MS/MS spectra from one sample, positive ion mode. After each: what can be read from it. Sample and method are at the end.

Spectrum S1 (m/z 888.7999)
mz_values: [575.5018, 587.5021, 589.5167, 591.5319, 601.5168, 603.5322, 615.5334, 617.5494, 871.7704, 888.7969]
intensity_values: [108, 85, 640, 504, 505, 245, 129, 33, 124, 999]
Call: [M+NH4]+ of TG 53:3, C56H102O6 (rule-based lipid annotation). Sum composition; the individual chains are not resolved. RT 630 s.
Peaks:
- 575.5018 C37H67O4+
- 587.5021 C38H67O4+
- 601.5168 C39H69O4+
- 615.5334 C40H71O4+
- 617.5494 C40H73O4+
- 888.7969 precursor

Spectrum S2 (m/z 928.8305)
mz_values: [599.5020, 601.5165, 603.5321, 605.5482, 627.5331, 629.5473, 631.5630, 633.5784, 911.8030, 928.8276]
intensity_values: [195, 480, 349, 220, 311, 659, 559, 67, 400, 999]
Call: [M+NH4]+ of TG 56:4, C59H106O6 (rule-based lipid annotation). RT 640 s.
Peaks:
- 599.5020 C39H67O4+
- 605.5482 C39H73O4+
- 627.5331 C41H71O4+
- 911.8030 C59H107O6+ (NH3 lost)
- 928.8276 precursor

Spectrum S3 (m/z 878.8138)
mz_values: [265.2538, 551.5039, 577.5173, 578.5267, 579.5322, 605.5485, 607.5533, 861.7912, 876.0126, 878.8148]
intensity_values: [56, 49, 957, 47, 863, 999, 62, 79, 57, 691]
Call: [M+NH4]+ of TG 52:1, C55H104O6 (rule-based lipid annotation). RT 646 s.
Peaks:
- 265.2538 C18H33O+
- 551.5039 C35H67O4+
- 577.5173 C37H69O4+
- 605.5485 C39H73O4+
- 861.7912 C55H105O6+ (NH3 lost)
- 878.8148 precursor

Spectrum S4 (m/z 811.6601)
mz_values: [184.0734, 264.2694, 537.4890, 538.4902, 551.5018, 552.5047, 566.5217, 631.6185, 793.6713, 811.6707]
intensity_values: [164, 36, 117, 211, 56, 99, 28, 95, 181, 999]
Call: No confident match or formula. RT 625 s.

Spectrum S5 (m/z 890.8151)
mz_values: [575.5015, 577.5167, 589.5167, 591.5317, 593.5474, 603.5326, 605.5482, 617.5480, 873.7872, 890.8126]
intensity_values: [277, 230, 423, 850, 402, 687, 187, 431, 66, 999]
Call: triacylglycerol; TG 53:2; C56H104O6; [M+NH4]+. RT 643 s.
Peaks:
- 575.5015 C37H67O4+
- 603.5326 C39H71O4+
- 605.5482 C39H73O4+
- 617.5480 C40H73O4+
- 890.8126 precursor

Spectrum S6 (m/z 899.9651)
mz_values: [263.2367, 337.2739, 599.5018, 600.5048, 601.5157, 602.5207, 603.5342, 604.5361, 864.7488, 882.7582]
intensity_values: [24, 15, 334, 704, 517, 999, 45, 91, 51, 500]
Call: No confident match or formula. RT 637 s.

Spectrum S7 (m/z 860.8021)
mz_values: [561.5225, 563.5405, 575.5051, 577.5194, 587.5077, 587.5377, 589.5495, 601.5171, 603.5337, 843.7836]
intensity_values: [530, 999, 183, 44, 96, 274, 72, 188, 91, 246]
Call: Tentative: TG O-52:3 (C55H102O5, [M+NH4]+). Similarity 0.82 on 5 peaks. RT 645 s.
Peaks:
- 561.5225 C37H69O3+
- 563.5405 C37H71O3+
- 575.5051 C37H67O4+
- 587.5377 C39H71O3+

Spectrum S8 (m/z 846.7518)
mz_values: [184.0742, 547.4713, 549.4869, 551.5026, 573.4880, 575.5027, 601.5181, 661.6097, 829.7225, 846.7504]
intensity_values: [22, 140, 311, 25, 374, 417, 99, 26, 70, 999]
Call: triacylglycerol; TG 50:3; C53H96O6; [M+NH4]+. RT 643 s.
Peaks:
- 547.4713 C35H63O4+
- 549.4869 C35H65O4+
- 551.5026 C35H67O4+
- 573.4880 C37H65O4+
- 575.5027 C37H67O4+
- 601.5181 C39H69O4+
- 846.7504 precursor

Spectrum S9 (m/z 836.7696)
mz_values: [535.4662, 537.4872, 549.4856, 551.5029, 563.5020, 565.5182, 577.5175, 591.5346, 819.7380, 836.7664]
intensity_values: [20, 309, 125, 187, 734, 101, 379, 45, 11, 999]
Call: [M+NH4]+ of TG 49:1, C52H98O6 (rule-based lipid annotation). RT 627 s.
Peaks:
- 537.4872 C34H65O4+
- 551.5029 C35H67O4+
- 563.5020 C36H67O4+
- 565.5182 C36H69O4+
- 577.5175 C37H69O4+
- 591.5346 C38H71O4+
- 836.7664 precursor

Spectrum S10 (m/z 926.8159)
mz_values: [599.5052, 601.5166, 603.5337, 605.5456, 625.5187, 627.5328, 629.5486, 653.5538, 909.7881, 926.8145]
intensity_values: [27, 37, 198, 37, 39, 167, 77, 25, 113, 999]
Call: [M+NH4]+ of TG 56:5, C59H104O6 (rule-based lipid annotation). RT 630 s.
Peaks:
- 599.5052 C39H67O4+
- 603.5337 C39H71O4+
- 625.5187 C41H69O4+
- 627.5328 C41H71O4+
- 629.5486 C41H73O4+
- 653.5538 C43H73O4+
- 909.7881 C59H105O6+ (NH3 lost)
- 926.8145 precursor

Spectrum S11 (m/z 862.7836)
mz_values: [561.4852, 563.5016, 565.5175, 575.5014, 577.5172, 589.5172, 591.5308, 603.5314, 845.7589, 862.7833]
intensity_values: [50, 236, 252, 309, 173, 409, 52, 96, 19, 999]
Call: triacylglycerol; TG 51:2; C54H100O6; [M+NH4]+. RT 630 s.
Peaks:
- 563.5016 C36H67O4+
- 565.5175 C36H69O4+
- 575.5014 C37H67O4+
- 577.5172 C37H69O4+
- 589.5172 C38H69O4+
- 845.7589 C54H101O6+ (NH3 lost)
- 862.7833 precursor

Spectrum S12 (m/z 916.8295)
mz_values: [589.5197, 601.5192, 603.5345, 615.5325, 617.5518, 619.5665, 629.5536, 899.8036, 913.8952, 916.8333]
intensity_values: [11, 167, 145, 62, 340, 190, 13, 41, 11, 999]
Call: Level 3: TG 55:3 | C58H106O6 | [M+NH4]+. Only the total of carbons and double bonds is known. RT 646 s.
Peaks:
- 601.5192 C39H69O4+
- 603.5345 C39H71O4+
- 615.5325 C40H71O4+
- 617.5518 C40H73O4+
- 619.5665 C40H75O4+
- 899.8036 C58H107O6+ (NH3 lost)
- 916.8333 precursor

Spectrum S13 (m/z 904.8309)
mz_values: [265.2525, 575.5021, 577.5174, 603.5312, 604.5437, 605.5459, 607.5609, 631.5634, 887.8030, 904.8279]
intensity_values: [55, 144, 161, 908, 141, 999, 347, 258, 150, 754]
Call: triacylglycerol; TG 54:2; C57H106O6; [M+NH4]+. RT 650 s.
Peaks:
- 265.2525 C18H33O+
- 575.5021 C37H67O4+
- 577.5174 C37H69O4+
- 604.5437 C39H72O4+•
- 887.8030 C57H107O6+ (NH3 lost)
- 904.8279 precursor

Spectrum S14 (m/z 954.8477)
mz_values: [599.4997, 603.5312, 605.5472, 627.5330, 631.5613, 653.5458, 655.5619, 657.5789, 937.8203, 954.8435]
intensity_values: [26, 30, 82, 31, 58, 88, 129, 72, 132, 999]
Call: [M+NH4]+ of TG 58:5, C61H108O6 (rule-based lipid annotation). Only the total of carbons and double bonds is known. RT 644 s.
Peaks:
- 627.5330 C41H71O4+
- 937.8203 C61H109O6+ (NH3 lost)
- 954.8435 precursor

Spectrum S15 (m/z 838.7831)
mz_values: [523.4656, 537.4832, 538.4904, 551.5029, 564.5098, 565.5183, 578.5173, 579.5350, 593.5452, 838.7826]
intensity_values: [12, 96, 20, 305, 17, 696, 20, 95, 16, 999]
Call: Lipid: TG 49:0 (C52H100O6, [M+NH4]+). RT 640 s.
Peaks:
- 551.5029 C35H67O4+
- 565.5183 C36H69O4+
- 579.5350 C37H71O4+
- 838.7826 precursor

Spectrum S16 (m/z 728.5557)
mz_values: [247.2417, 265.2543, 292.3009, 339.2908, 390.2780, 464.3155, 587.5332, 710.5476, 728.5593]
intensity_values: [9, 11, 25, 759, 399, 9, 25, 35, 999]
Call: Likely formula C41H78NO7P ([M+H]+, ion C41H79NO7P+). Likely class: Glycerophospholipids. RT 645 s.
Peaks:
- 339.2908 C21H39O3+
- 710.5476 C41H77NO6P+ (H2O lost)
- 728.5593 precursor

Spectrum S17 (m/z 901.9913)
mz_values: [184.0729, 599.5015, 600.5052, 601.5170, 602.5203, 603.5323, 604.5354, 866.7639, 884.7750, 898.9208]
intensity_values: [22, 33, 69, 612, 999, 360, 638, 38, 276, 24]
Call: Unknown. RT 649 s.

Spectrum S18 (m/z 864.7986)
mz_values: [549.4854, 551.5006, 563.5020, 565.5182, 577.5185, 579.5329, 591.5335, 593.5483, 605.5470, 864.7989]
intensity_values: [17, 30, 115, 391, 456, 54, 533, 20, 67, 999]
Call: Level 3: TG 51:1 | C54H102O6 | [M+NH4]+. RT 643 s.
Peaks:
- 563.5020 C36H67O4+
- 565.5182 C36H69O4+
- 577.5185 C37H69O4+
- 579.5329 C37H71O4+
- 591.5335 C38H71O4+
- 864.7989 precursor

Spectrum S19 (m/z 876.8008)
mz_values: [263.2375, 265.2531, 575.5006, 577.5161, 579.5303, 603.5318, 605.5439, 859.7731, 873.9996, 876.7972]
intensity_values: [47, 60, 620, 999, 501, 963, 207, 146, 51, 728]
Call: triacylglycerol; TG 52:2; C55H102O6; [M+NH4]+. Only the total of carbons and double bonds is known. RT 635 s.
Peaks:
- 263.2375 C18H31O+
- 265.2531 C18H33O+
- 859.7731 C55H103O6+ (NH3 lost)
- 876.7972 precursor

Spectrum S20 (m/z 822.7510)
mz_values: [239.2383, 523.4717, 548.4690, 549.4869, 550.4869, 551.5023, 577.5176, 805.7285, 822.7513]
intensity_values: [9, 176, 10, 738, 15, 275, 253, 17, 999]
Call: Lipid: TG 48:1 (C51H96O6, [M+NH4]+). RT 642 s.
Peaks:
- 523.4717 C33H63O4+
- 549.4869 C35H65O4+
- 551.5023 C35H67O4+
- 577.5176 C37H69O4+
- 822.7513 precursor

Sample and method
Species: Mus musculus
Study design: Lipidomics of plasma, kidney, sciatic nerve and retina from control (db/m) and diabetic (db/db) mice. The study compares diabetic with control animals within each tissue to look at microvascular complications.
Enos background: +/+
Genotype: db/db
Material: sciatic nerve
Health: diabetic
Project: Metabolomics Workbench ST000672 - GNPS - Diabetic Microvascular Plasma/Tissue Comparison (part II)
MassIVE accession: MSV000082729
